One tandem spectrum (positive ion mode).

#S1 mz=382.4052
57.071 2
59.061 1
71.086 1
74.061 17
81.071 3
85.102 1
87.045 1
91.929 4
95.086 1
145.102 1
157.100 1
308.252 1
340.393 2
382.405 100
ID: Tentative composition C25H52NO+. Observed at 763 s.
Ranked candidates for C25H51NO [M+H]+: N-docosylpropanamide, CCCCCCCCCCCCCCCCCCCCCCNC(=O)CC 0.36; other 0.64

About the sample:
Sample origin: Homo sapiens
Instrument: Q-Exactive
Preparation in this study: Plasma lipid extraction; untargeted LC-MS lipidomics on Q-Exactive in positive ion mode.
Material: plasma
Clinical group: normal control
Method: positive mode LC-MS, Q-Exactive
Dataset: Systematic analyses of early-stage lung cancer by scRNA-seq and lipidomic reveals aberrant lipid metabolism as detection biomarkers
